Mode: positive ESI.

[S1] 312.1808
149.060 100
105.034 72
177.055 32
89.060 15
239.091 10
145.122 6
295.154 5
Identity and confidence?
Main product ions: 149.060 C9H9O2+, 105.034 C7H5O+, 89.060 C4H9O2+. The ion is C16H26NO5+. Class: Benzene and substituted derivatives. Estimated probability 1.00. Elutes at 10.1 min.

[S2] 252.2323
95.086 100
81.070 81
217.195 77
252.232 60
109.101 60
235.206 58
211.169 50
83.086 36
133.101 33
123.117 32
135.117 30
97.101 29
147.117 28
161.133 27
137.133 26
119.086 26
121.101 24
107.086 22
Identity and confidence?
The ion is C16H30NO+. Estimated probability 1.00. Elutes at 10.2 min.

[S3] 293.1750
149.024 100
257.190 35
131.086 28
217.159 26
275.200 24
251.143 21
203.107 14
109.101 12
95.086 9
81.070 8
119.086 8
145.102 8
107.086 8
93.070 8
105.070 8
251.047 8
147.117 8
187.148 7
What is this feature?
Likely formula C17H24O4 ([M+H]+, ion C17H25O4+). Estimated probability 0.92. Elutes at 10.0 min.

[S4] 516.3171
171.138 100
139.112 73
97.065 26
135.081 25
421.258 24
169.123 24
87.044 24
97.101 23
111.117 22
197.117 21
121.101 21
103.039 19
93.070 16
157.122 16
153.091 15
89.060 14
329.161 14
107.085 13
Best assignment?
Likely formula C26H42O9 ([M+NH4]+, ion C26H46NO9+). Estimated probability 0.96. Elutes at 10.0 min.
Structure candidates for C26H42O9 [M+NH4]+, most likely first: Pseudomonic acid D, CC(=CC(=O)OCCCCC=CCCC(=O)O)CC1OCC(CC2OC2C(C)C(C)O)C(O)C1O, p=0.27 | other, p=0.73

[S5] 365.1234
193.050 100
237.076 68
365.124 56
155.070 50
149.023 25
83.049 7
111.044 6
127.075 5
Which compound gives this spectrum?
The ion is C18H21O8+. Estimated probability 0.99. Elutes at 9.1 min.

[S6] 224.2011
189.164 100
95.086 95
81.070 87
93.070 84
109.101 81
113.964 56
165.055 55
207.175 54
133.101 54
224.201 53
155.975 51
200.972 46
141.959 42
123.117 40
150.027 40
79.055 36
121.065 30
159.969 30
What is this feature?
The ion is C14H26NO+. This ion alone may not settle the call. Estimated probability 0.98. Elutes at 9.5 min.

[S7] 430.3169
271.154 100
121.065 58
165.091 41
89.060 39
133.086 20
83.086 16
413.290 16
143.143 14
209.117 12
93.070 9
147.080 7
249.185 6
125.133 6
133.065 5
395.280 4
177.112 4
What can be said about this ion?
The ion is C23H44NO6+. Estimated probability 1.00. Elutes at 9.2 min.

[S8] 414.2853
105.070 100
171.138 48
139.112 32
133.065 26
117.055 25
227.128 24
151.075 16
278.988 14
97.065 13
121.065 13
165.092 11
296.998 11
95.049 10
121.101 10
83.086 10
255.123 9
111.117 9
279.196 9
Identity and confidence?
Peaks explained: 171.138 C10H19O2+, 139.112 C9H15O+, 105.070 C8H9+. Likely formula C22H36O6 ([M+NH4]+, ion C22H40NO6+). Estimated probability 0.95. Elutes at 10.0 min.

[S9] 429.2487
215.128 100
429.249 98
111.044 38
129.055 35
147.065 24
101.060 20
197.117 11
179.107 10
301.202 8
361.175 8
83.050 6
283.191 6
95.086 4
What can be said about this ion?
The ion is C22H37O8+. Estimated probability 0.99. Elutes at 10.3 min.

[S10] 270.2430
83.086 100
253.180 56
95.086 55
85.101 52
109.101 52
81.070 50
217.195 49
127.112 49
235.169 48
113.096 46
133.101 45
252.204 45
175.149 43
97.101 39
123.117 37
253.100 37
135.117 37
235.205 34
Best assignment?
The ion is C16H32NO2+. Estimated probability 0.98. Elutes at 10.0 min.

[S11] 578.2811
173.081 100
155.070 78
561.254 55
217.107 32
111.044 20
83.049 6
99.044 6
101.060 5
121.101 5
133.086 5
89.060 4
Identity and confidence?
Likely formula C26H40O13 ([M+NH4]+, ion C26H44NO13+). Estimated probability 0.95. Elutes at 9.2 min.

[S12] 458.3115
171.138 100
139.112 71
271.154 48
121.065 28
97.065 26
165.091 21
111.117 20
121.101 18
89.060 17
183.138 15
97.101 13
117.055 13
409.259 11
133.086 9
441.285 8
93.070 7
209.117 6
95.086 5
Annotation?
Likely formula C24H40O7 ([M+NH4]+, ion C24H44NO7+). Estimated probability 0.99. Elutes at 10.0 min.

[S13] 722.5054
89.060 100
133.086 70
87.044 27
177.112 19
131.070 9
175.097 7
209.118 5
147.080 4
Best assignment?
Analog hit: Nonoxynol-9 | CCCCCCCCCc1ccc(OCCOCCOCCOCCOCCOCCOCCOCCOCCO)cc1 | [M+NH4]+ | delta +88.0524 | +C4H8O2. So [M+NH4]+ of C37H68O12. The scaffold is a hypothesis. Elutes at 10.4 min.

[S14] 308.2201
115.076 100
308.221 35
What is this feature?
The ion is C16H31NNaO3+. This ion alone may not settle the call. Estimated probability 0.93. Elutes at 9.0 min.

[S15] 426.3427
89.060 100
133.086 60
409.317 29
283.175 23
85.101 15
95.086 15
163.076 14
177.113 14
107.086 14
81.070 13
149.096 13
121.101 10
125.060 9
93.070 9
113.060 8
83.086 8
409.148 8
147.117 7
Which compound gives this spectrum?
Likely formula C21H44O7 ([M+NH4]+, ion C21H48NO7+). Estimated probability 0.94. Elutes at 10.1 min.
Structure candidates for C21H44O7 [M+NH4]+, most likely first: CCCCCCCCCOCCOCCOCCOCCOCCOCCO, p=0.49 | other, p=0.51

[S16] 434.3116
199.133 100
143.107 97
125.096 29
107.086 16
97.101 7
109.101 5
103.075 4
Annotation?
The ion is C22H44NO7+. Estimated probability 0.91. Elutes at 9.9 min.

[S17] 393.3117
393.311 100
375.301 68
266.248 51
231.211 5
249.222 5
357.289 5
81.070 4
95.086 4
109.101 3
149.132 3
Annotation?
Peaks explained: 375.301 C23H39N2O2+, 266.248 C17H32NO+. The ion is C23H41N2O3+. Estimated probability 0.94. Elutes at 9.0 min.

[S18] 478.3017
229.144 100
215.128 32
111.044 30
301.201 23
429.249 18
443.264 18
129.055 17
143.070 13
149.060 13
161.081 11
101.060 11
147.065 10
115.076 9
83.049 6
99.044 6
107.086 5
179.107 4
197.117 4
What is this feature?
Assigned ions: 301.201 C16H29O5+, 229.144 C12H21O4+, 215.128 C11H19O4+, 111.044 C6H7O2+. Likely formula C23H40O9 ([M+NH4]+, ion C23H44NO9+). Estimated probability 0.96. Elutes at 9.9 min.

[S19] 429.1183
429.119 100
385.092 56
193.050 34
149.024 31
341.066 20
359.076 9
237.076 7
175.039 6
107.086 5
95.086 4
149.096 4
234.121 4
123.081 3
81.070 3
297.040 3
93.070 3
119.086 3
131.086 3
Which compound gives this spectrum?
Ion formula probably C22H21O9+. Estimated probability 0.89. Elutes at 9.7 min.

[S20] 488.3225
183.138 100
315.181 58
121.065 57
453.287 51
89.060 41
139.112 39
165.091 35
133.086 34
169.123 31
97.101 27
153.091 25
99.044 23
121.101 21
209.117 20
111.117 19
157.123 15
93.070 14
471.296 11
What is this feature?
Likely formula C25H42O8 ([M+NH4]+, ion C25H46NO8+). Estimated probability 0.97. Elutes at 9.0 min.

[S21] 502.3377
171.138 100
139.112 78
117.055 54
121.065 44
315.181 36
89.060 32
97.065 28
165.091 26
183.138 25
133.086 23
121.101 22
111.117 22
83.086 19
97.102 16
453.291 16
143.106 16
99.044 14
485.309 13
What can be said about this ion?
Likely formula C26H44O8 ([M+NH4]+, ion C26H48NO8+). Estimated probability 0.98. Elutes at 10.0 min.

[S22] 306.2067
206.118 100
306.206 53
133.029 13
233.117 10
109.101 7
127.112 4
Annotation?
Peaks explained: 233.117 C14H17O3+, 206.118 C12H16NO2+, 133.029 C8H5O2+, 127.112 C8H15O+, 109.101 C8H13+. The ion is C18H28NO3+. Estimated probability 1.00. Elutes at 9.6 min.

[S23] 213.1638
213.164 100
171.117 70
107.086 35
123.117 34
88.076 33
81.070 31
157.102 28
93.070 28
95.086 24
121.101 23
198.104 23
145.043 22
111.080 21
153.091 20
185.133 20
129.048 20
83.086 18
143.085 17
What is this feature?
Peaks explained: 171.117 C13H15+, 123.117 C9H15+, 107.086 C8H11+, 81.070 C6H9+. The ion is C16H21+. Estimated probability 1.00. Elutes at 10.0 min.

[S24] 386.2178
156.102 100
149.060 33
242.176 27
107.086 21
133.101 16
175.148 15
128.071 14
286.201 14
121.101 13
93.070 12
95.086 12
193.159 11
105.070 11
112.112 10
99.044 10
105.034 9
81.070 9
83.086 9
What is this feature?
The ion is C19H32NO7+. Estimated probability 0.99. Elutes at 10.0 min.

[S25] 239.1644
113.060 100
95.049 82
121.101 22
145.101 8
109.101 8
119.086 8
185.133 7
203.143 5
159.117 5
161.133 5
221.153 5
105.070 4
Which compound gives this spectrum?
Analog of 7-methylidene-10-oxo-4-propan-2-ylundec-5-enoic acid (C=C(C=CC(CCC(=O)O)C(C)C)CCC(C)=O); mass difference -14.0157, -CH2. Ion C14H23O3+, neutral C14H22O3. The scaffold is a hypothesis. Elutes at 10.2 min.

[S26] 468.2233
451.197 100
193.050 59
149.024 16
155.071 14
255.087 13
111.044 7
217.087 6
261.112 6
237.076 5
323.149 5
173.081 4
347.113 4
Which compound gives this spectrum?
Likely formula C23H30O9 ([M+NH4]+, ion C23H34NO9+). Class: Carboxylic acids and derivatives. Estimated probability 0.88. Elutes at 10.0 min.

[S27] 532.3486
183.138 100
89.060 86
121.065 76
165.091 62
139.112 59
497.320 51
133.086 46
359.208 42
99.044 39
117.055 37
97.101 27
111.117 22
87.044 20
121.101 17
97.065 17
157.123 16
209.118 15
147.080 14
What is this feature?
Likely formula C27H46O9 ([M+NH4]+, ion C27H50NO9+). Estimated probability 0.92. Elutes at 9.1 min.

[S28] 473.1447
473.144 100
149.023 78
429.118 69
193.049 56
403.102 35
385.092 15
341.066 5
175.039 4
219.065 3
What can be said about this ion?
The ion is C24H25O10+. Estimated probability 0.90. Elutes at 9.6 min.

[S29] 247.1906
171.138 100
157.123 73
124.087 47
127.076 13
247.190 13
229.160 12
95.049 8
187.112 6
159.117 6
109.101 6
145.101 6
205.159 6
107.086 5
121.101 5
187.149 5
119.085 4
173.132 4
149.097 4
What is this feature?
Likely formula C13H26O4 ([M+H]+, ion C13H27O4+). Estimated probability 0.92. Elutes at 10.1 min.

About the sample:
Source given for the study: environmental samples
MS platform: Q Exactive
Sample: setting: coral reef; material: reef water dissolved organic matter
Project: Moorea2021 Diel PearlJam Recharge
Keywords: Coral reefs, DOM
